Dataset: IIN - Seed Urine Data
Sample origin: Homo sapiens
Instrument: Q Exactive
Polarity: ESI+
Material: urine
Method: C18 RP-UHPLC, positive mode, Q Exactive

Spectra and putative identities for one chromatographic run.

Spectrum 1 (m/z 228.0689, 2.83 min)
strong (>30%): 99.0263 [C5H7S+] 154.0498 [C7H8NO3+ (loss of C3H6S)]
medium (5-30%): 121.1011 [C9H13+] 186.0217 [C7H8NO3S+ (loss of C3H6)] 73.0109 [C3H5S+] 191.1064 158.9881 163.0026 145.0319 [C6H9O2S+ (loss of C4H5NO)] 163.1116 140.0162 [C6H6NOS+ (loss of C4H8O2)] 201.0095 114.0663 107.0856 [C8H11+] 182.0636 [C9H12NOS+ (loss of CH2O2)] 84.9597 149.0962 [C10H13O+ (loss of HNO2S)] 93.0700 [C7H9+]
Annotation: The ion is C10H14NO3S+. Class: Carboxylic acids and derivatives.

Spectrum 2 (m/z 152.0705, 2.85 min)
strong (>30%): 134.0599 [C8H8NO+ (loss of H2O)]
medium (5-30%): 107.0490 [C7H7O+ (loss of CH3NO)] 98.0236 [C4H4NO2+ (loss of C4H6)] 152.0705 [C8H10NO2+ precursor]
weak (<5%): 106.0650 [C7H8N+ (loss of CH2O2)] 135.0634 61.0400 89.0182 77.0129 91.0541 110.0600 107.0290 109.0648 79.0543 135.0074 107.0854 93.0697 116.0491
Annotation: The ion is C8H10NO2+.

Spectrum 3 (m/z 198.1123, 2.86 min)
strong (>30%): 95.0855 [C7H11+] 76.0395 [C2H6NO2+] 152.1069 [C9H14NO+ (loss of CH2O2)] 81.0700 [C6H9+]
medium (5-30%): 198.1125 [C10H16NO3+ precursor] 123.0803 [C8H11O+ (loss of C2H5NO2)] 67.0545 [C5H7+] 93.0697 [C7H9+]
weak (<5%): 135.0803 [C9H11O+ (loss of CH5NO2)] 79.0545 [C6H7+] 107.0857 [C8H11+ (loss of C2H5NO3)] 151.0751 [C9H11O2+ (loss of CH5NO)] 180.1017 [C10H14NO2+ (loss of H2O)] 163.0864 70.0653 55.0547 135.0076 121.0644
Annotation: The ion is C10H16NO3+.
Candidates for C10H15NO3 [M+H]+, with the chance of each: Octadienoylglycine, CCCC=CCCC(=O)N=CC(=O)O (0.30); none of these (0.70)

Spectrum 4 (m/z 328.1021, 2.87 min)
strong (>30%): 152.0705 [C8H10NO2+] 134.0599 [C8H8NO+]
medium (5-30%): 85.0284 [C4H5O2+] 167.1064 [C10H15O2+] 282.1691 149.0961 [C10H13O+] 139.1116 [C9H15O+] 107.0854 [C8H11+] 121.1011 [C9H13+]
weak (<5%): 60.0812 [C3H10N+] 153.0740 135.0636 93.0699 56.0500 269.1369 128.0705 81.0699 178.0861
Annotation: C14H18NO8+; most likely C14H17NO8 as [M+H]+. No structure assigned.
Candidates for C14H17NO8 [M+H]+, with the chance of each: CNc1ccccc1C(=O)OC1OC(C(=O)O)C(O)C(O)C1O (in silico) (0.19); none of these (0.81)

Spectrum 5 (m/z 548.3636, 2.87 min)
strong (>30%): 89.0597 [C4H9O2+] 133.0858 [C6H13O3+]
medium (5-30%): 177.1120 [C8H17O4+] 103.0389 [C4H7O3+] 87.0440 [C4H7O2+]
weak (<5%): 131.0706 528.4723 103.1157 162.8975 65.9105
Annotation: C24H54NO12+; most likely C24H50O12 as [M+NH4]+. No structure assigned. Class: Organooxygen compounds.
Candidates for C24H50O12 [M+NH4]+, with the chance of each: CCOCCOCCOCCOCCOCCOCCOCCOCCOCCOCCOCCO (in silico) (0.13); none of these (0.87)

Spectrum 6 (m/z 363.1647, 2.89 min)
strong (>30%): 169.1222 [C10H17O2+] 141.1272 [C9H17O+]
medium (5-30%): 133.1011 [C10H13+] 151.1117 [C10H15O+] 109.1011 [C8H13+] 81.0700 [C6H9+] 123.1167 [C9H15+] 170.1256 107.0854 [C8H11+]
weak (<5%): 71.0493 [C4H7O+] 187.1328 [C10H19O3+] 142.1307 99.0804 [C6H11O+] 67.0546 105.0699 91.0541 71.0857 85.0284
Annotation: C16H27O9+; most likely C16H26O9 as [M+H]+. No structure assigned.

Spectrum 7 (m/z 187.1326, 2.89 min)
strong (>30%): 141.1273 [C9H17O+ (loss of CH2O2)]
medium (5-30%): 81.0700 [C6H9+] 109.1011 [C8H13+ (loss of C2H6O3)] 99.0803 71.0858 [C5H11+] 71.0494 [C4H7O+] 133.1010 [C10H13+ (loss of 3 H2O)] 67.0545 [C5H7+] 123.1167 [C9H15+ (loss of CH2O2 + H2O)] 169.1221 [C10H17O2+ (loss of H2O)] 84.9597 107.0855 [C8H11+ (loss of C2H8O3)]
weak (<5%): 95.0855 [C7H11+ (loss of C3H8O3)] 151.1118 [C10H15O+ (loss of 2 H2O)] 105.0697 [C8H9+ (loss of C2H10O3)] 163.0024 123.0803 [C8H11O+ (loss of C2H8O2)] 69.0701 [C5H9+]
Annotation: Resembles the [M+H]+ spectrum of 3-hydroxy-8-undecenoic acid (CCC=CCCCCC(O)CC(=O)O, m/z 201.1485); the precursor differs by -CH2. (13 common, 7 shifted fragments) Likely C10H18O3, observed as [M+H]+. The link is tentative.

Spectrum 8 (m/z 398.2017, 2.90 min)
strong (>30%): 169.1222 [C10H17O2+] 141.1272 [C9H17O+]
medium (5-30%): 133.1010 [C10H13+] 187.1327 [C10H19O3+] 223.0942 151.1117 [C10H15O+] 109.1011 [C8H13+] 221.0784 205.1435 [C10H21O4+] 170.1256
weak (<5%): 141.0181 107.0854 123.1167 81.0700 222.0815 105.0699 61.0400 91.0539
Annotation: C16H32NO10+; most likely C16H28O10 as [M+NH4]+. No structure assigned.

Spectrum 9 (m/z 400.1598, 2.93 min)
strong (>30%): 182.1174 [C10H16NO2+] 224.1281 [C12H18NO3+] 223.0942
medium (5-30%): 263.1273 [C15H19O4+] 168.0656 [C8H10NO3+] 126.0547 [C6H8NO2+] 224.0977 114.0659 279.0715 [C10H15O9+]
weak (<5%): 207.1379 [C13H19O2+] 207.1591 245.1175 [C15H17O3+] 85.0284 [C4H5O2+] 204.0653 [C11H10NO3+] 183.1206 130.0648 213.1228 169.1225
Annotation: C18H26NO9+; most likely C18H25NO9 as [M+H]+. No structure assigned. Class: Organooxygen compounds.

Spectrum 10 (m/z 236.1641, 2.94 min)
strong (>30%): 109.1012 [C8H13+] 95.0854 [C7H11+] 190.1588 [C13H20N+ (loss of CH2O2)] 155.1065 [C9H15O2+ (loss of C5H7N)] 236.1636 [C14H22NO2+ precursor] 137.0961 [C9H13O+ (loss of C5H9NO)]
medium (5-30%): 67.0545 [C5H7+] 177.0298 219.1126 134.0963 [C9H12N+] 119.0854 [C9H11+] 61.0401 93.0699 [C7H9+] 173.1171 69.0702 [C5H9+] 81.0701 [C6H9+] 177.1271 [C12H17O+ (loss of C2H5NO)] 152.9738
Annotation: C14H22NO2+; most likely C14H21NO2 as [M+H]+. No structure assigned. Class: Carboxylic acids and derivatives.
Candidates for C14H21NO2 [M+H]+, with the chance of each: 2-(pentylamino)-3-phenylpropanoic acid, CCCCCNC(Cc1ccccc1)C(=O)O (0.35); 2-(3-methylbutylamino)-3-phenylpropanoic acid, CC(C)CCNC(Cc1ccccc1)C(=O)O (0.17); none of these (0.48)

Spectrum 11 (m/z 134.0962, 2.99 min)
strong (>30%): 134.0962 [C9H12N+ precursor] 105.0699 [C8H9+ (loss of CH3N)] 97.0284 91.0541 [C7H7+ (loss of C2H5N)] 69.0338
medium (5-30%): 79.0545 [C6H7+ (loss of C3H5N)] 93.0699 [C7H9+ (loss of C2H3N)] 107.0855 [C8H11+ (loss of HCN)] 79.0094 106.0650 [C7H8N+ (loss of C2H4)] 106.0730 87.0997 73.0285 117.0696 [C9H9+ (loss of NH3)] 61.0399 105.0335 88.0215 116.0706
Annotation: The ion is C9H12N+. May be an in-source fragment.

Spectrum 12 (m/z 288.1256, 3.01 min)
strong (>30%): 149.0962 [C10H13O+] 181.0682 [C10H13OS+] 121.1012 [C9H13+] 199.0784 [C10H15O2S+ (loss of C3H7NO2)] 153.0733 [C9H13S+] 93.0699 [C7H9+] 142.1591 [C9H20N+] 122.0269 [C3H8NO2S+]
medium (5-30%): 95.0856 [C7H11+] 217.1219 131.0854 [C10H11+] 235.1332 270.1163 [C13H20NO3S+ (loss of H2O)] 119.0855 [C9H11+] 193.1224 [C12H17O2+ (loss of CH5NO2S)] 79.0544 [C6H7+] 233.1169 145.1014 [C11H13+]
Annotation: The ion is C13H22NO4S+.

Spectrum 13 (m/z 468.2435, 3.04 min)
strong (>30%): 139.0753 [C8H11O2+] 111.0804 [C7H11O+]
medium (5-30%): 157.0859 [C8H13O3+] 93.0698 [C7H9+] 221.1538 [C14H21O2+] 123.0804 [C8H11O+] 239.1640 [C14H23O3+] 95.0491 [C6H7O+] 95.0855 [C7H11+] 99.0440 [C5H7O2+] 121.0648 [C8H9O+] 155.1065 [C9H15O2+]
weak (<5%): 67.0545 [C5H7+] 195.1378 [C12H19O2+] 141.0181 [C6H5O4+] 97.0648 [C6H9O+] 161.1325 140.0784
Annotation: C20H38NO11+; most likely C20H34O11 as [M+NH4]+. No structure assigned.

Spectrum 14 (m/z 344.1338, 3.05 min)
strong (>30%): 85.0285 [C4H5O2+] 151.0754 [C9H11O2+]
medium (5-30%): 239.1278 [C13H19O4+] 181.1053 60.0811 180.1015 [C10H14NO2+] 95.0854 [C7H11+] 121.1011 [C9H13+] 137.0962 [C9H13O+] 243.0538 93.0699 [C7H9+] 147.1168 [C11H15+] 81.0701 [C6H9+] 141.0182 [C6H5O4+] 165.1278 [C11H17O+] 167.1060 [C10H15O2+] 163.0757 [C10H11O2+] 267.1595
Annotation: C15H22NO8+; most likely C15H18O8 as [M+NH4]+. No structure assigned. Class: Organooxygen compounds.
Candidates for C15H18O8 [M+NH4]+, with the chance of each: 4-vinylguaiacol glucuronide, C=Cc1ccc(OC2OC(C(=O)O)C(O)C(O)C2O)c(OC)c1 (0.22); none of these (0.78)

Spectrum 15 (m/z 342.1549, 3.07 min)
strong (>30%): 180.1018 [C10H14NO2+]
medium (5-30%): 163.0754 [C10H11O2+] 85.0285 [C4H5O2+] 342.1581 [C16H24NO7+ precursor] 121.1010 [C9H13+]
weak (<5%): 181.1048 114.0663 93.0699 135.0803 135.1166 81.0700 95.0853 127.0388 69.0337 97.0282 192.1021 149.0959 61.0399
Annotation: The ion is C16H24NO7+.

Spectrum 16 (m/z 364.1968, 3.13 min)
strong (>30%): 135.1168 [C10H15+] 153.1274 [C10H17O+] 107.0855 [C8H11+] 141.0182 [C6H5O4+]
medium (5-30%): 93.0699 [C7H9+] 85.0285 [C4H5O2+] 171.1379 109.1012 [C8H13+] 95.0855 [C7H11+] 79.0543 [C6H7+] 159.0288 [C6H7O5+] 97.0648 [C6H9O+] 69.0702 136.1203
weak (<5%): 81.0702 [C6H9+] 151.1118 133.1011 [C10H13+] 102.0915
Annotation: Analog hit: 2-(hydroxymethyl)-6-[4-(hydroxymethyl)-1-propan-2-ylcyclohex-3-en-1-yl]oxyoxane-3,4,5-triol | CC(C)C1(OC2OC(CO)C(O)C(O)C2O)CC=C(CO)CC1 | [M+NH4]+ | delta +13.9793 | +O -H2. (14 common, 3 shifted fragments) Formula C16H26O8, [M+NH4]+. Reads as CH2 oxidized to a carbonyl. Treat the relationship as a lead only.

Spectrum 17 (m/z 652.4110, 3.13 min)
strong (>30%): 89.0597 [C4H9O2+] 133.0859 [C6H13O3+]
medium (5-30%): 87.0441 [C4H7O2+] 177.1120 [C8H17O4+]
weak (<5%): 131.0700 [C6H11O3+] 170.0602 447.3473 107.0703 73.0651 [C4H9O+] 293.1480 117.0909 [C6H13O2+] 175.0967 [C8H15O4+] 221.1390 [C10H21O5+]
Annotation: C28H58O15, [M+NH4]+: HO-PEG14-OH or an isomer (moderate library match). OCCOCCOCCOCCOCCOCCOCCOCCOCCOCCOCCOCCOCCOCCO

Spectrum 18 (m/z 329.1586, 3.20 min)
strong (>30%): 135.1167 [C10H15+] 107.0854 [C8H11+] 153.1273 [C10H17O+] 93.0698 [C7H9+] 265.1430 [C15H21O4+ (loss of CH2O2 + H2O)] 293.1378 [C16H21O5+ (loss of 2 H2O)] 311.1480 [C16H23O6+ (loss of H2O)] 81.0700 [C6H9+] 247.1325 [C15H19O3+ (loss of CH6O4)]
medium (5-30%): 123.0803 [C8H11O+] 95.0854 [C7H11+] 165.1273 [C11H17O+] 141.0182 [C6H5O4+] 223.1328 [C13H19O3+] 283.1534 [C15H23O5+ (loss of CH2O2)] 163.1116 [C11H15O+] 105.0698 [C8H9+] 231.1378 [C15H19O2+ (loss of CH6O5)]
Annotation: The ion is C16H25O7+.

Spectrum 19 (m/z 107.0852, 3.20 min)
strong (>30%): 107.0854 [C8H11+ precursor] 91.0542 [C7H7+ (loss of CH4)] 105.0698
medium (5-30%): 79.0543 [C6H7+ (loss of C2H4)] 65.0389 [C5H5+ (loss of C3H6)]
weak (<5%): 92.0574 95.0489 92.0621 67.0545 96.0523
Annotation: The ion is C8H11+.

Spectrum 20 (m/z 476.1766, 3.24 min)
strong (>30%): 223.0966 [C12H15O4+] 283.1170 [C14H19O6+] 165.0546 [C9H9O3+] 265.1067 [C14H17O5+]
medium (5-30%): 114.0662 205.0858 [C12H13O3+] 423.1270 [C20H23O10+ (loss of 2 H2O + NH3)] 284.1187 85.0285 [C4H5O2+] 203.1099
weak (<5%): 247.1697 [C16H23O2+] 224.0999 221.0809 405.1195 265.1794 107.0857 220.1361 130.0859
Annotation: C20H30NO12+; most likely C20H26O12 as [M+NH4]+. No structure assigned.

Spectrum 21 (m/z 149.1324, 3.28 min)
strong (>30%): 149.1325 [C11H17+ precursor] 93.0699 [C7H9+ (loss of C4H8)] 107.0855 [C8H11+ (loss of C3H6)] 81.0700 [C6H9+ (loss of C5H8)] 79.0544 [C6H7+ (loss of C5H10)]
medium (5-30%): 121.1011 [C9H13+ (loss of C2H4)] 67.0545 [C5H7+ (loss of C6H10)] 86.0601 69.0702 [C5H9+ (loss of C6H8)] 95.0854 [C7H11+ (loss of C4H6)] 91.0542 [C7H7+ (loss of C4H10)] 105.0335
weak (<5%): 83.0855 [C6H11+ (loss of C5H6)] 55.0547 [C4H7+ (loss of C7H10)] 94.0731 105.0698 95.0491 126.0548
Annotation: The ion is C11H17+.

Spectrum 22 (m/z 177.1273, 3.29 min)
strong (>30%): 177.1272 [C12H17O+ precursor] 93.0698 [C7H9+ (loss of C5H8O)] 149.1325 [C11H17+ (loss of CO)] 107.0854 [C8H11+ (loss of C4H6O)]
medium (5-30%): 79.0543 [C6H7+ (loss of C6H10O)] 81.0700 [C6H9+ (loss of C6H8O)] 159.1169 [C12H15+ (loss of H2O)] 130.0652 133.1010 [C10H13+ (loss of C2H4O)] 121.1010 [C9H13+ (loss of C3H4O)] 135.1167 [C10H15+ (loss of C2H2O)] 131.0854 [C10H11+ (loss of C2H6O)] 117.0699 [C9H9+ (loss of C3H8O)] 132.0807 91.0541 [C7H7+ (loss of C5H10O)] 135.0803 [C9H11O+ (loss of C3H6)] 67.0545 [C5H7+] 105.0698 [C8H9+ (loss of C4H8O)]
Annotation: The ion is C12H17O+.

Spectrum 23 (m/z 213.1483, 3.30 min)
strong (>30%): 149.1325 [C11H17+ (loss of CH2O2 + H2O)] 93.0698 [C7H9+] 107.0854 [C8H11+] 81.0700 [C6H9+]
medium (5-30%): 79.0543 [C6H7+] 135.1167 [C10H15+ (loss of C2H6O3)] 67.0545 [C5H7+] 121.1011 [C9H13+ (loss of C3H8O3)] 71.0858 [C5H11+] 99.0804 [C6H11O+] 69.0701 [C5H9+] 95.0854 [C7H11+] 111.0440 [C6H7O2+] 167.1429 [C11H19O+ (loss of CH2O2)] 177.1273 [C12H17O+ (loss of 2 H2O)] 85.1012 [C6H13+] 83.0856 [C6H11+] 113.0959 [C7H13O+]
Annotation: The ion is C12H21O3+.

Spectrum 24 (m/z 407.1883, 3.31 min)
strong (>30%): 135.1167 [C10H15+] 149.1325 [C11H17+] 195.1378 [C12H19O2+] 141.0181 [C6H5O4+]
medium (5-30%): 93.0698 [C7H9+] 177.1273 [C12H17O+] 107.0854 [C8H11+] 153.1273 [C10H17O+] 61.0400 136.1200 79.0543 [C6H7+] 196.1411 125.0596 [C7H9O2+] 81.0700 [C6H9+] 213.1485 [C12H21O3+] 139.0752 [C8H11O2+] 133.1011 [C10H13+] 95.0854 [C7H11+]
Annotation: C18H31O10+; most likely C18H30O10 as [M+H]+. No structure assigned.

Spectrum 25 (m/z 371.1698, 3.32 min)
strong (>30%): 149.1325 [C11H17+] 197.0806 [C10H13O4+] 93.0698 [C7H9+]
medium (5-30%): 135.1168 [C10H15+] 107.0855 [C8H11+] 99.0804 [C6H11O+] 85.0284 [C4H5O2+] 95.0854 [C7H11+] 79.0543 [C6H7+] 81.0699 [C6H9+] 195.1377 [C12H19O2+] 121.1012 [C9H13+] 71.0858 [C5H11+] 177.1270 [C12H17O+] 67.0545 [C5H7+] 167.1428 [C11H19O+] 98.0599 293.1380 [C16H21O5+ (loss of C2H6O3)]
Annotation: The ion is C18H27O8+. This ion alone may not settle the call.

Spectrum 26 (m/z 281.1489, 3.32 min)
strong (>30%): 148.1120 [C10H14N+] 134.0963 [C9H12N+] 253.1543 [C13H21N2O3+ (loss of CO)] 176.1069 [C11H14NO+]
medium (5-30%): 211.1440 [C11H19N2O2+ (loss of C3H2O2)] 239.1389 [C12H19N2O3+ (loss of C2H2O)] 175.1230 [C11H15N2+] 197.1282 [C10H17N2O2+ (loss of C4H4O2)] 84.0808 [C5H10N+] 281.1497 [C14H21N2O4+ precursor] 221.1288 [C12H17N2O2+ (loss of C2H4O2)] 193.1334 [C11H17N2O+ (loss of C3H4O3)]
weak (<5%): 130.0862 [C6H12NO2+] 149.1156 254.1574 82.0653 263.1387 135.0997
Annotation: C14H21N2O4+; most likely C14H20N2O4 as [M+H]+. No structure assigned.
Candidates for C14H20N2O4 [M+H]+, with the chance of each: CC(=O)NC(CCCCn1c(C)ccc1C=O)C(=O)O (in silico) (0.17); none of these (0.83)

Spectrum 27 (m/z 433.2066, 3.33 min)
strong (>30%): 221.1537 [C14H21O2+] 193.1586 [C13H21O+] 239.1641 [C14H23O3+]
medium (5-30%): 161.1326 [C12H17+] 203.1431 [C14H19O+] 257.1746 [C14H25O4+] 113.0597 [C6H9O2+] 93.0697 [C7H9+] 97.0647 [C6H9O+] 85.0285 [C4H5O2+] 257.1125 119.0856 [C9H11+] 139.0751 [C8H11O2+] 222.1571 175.1478 [C13H19+] 81.0699 [C6H9+] 95.0854 [C7H11+] 141.0181 [C6H5O4+]
Annotation: C20H33O10+; most likely C20H32O10 as [M+H]+. No structure assigned.

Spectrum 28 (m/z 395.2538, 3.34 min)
strong (>30%): 100.0756 [C5H10NO+] 169.1335 [C9H17N2O+] 377.2434 [C21H33N2O4+ (loss of H2O)]
medium (5-30%): 395.2530 [C21H35N2O5+ precursor] 141.0182 [C6H5O4+]
weak (<5%): 123.1167 183.1379 165.1279 114.0664 378.2447 215.0704 185.1539 81.0700 84.0808 95.0854 278.1741 269.1491 156.1384
Annotation: Ion formula probably C21H35N2O5+.

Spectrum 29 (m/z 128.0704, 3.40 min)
strong (>30%): 128.0705 [C6H10NO2+ precursor] 82.0652 [C5H8N+ (loss of CH2O2)] 110.0599 [C6H8NO+ (loss of H2O)]
medium (5-30%): 86.0601 [C4H8NO+ (loss of C2H2O)] 100.0755 [C5H10NO+ (loss of CO)] 84.0809 [C5H10N+ (loss of CO2)] 55.0547 [C4H7+ (loss of C2H3NO2)] 84.0445 [C4H6NO+ (loss of C2H4O)] 83.0492 [C5H7O+ (loss of CH3NO)] 81.0336 [C5H5O+ (loss of CH5NO)] 71.0494 [C4H7O+ (loss of C2H3NO)] 55.0183 [C3H3O+ (loss of C3H7NO)] 69.0337 [C4H5O+ (loss of C2H5NO)] 99.0440 [C5H7O2+ (loss of CH3N)] 83.0604 111.0440 [C6H7O2+ (loss of NH3)] 81.0700 109.0283
Annotation: The ion is C6H10NO2+.
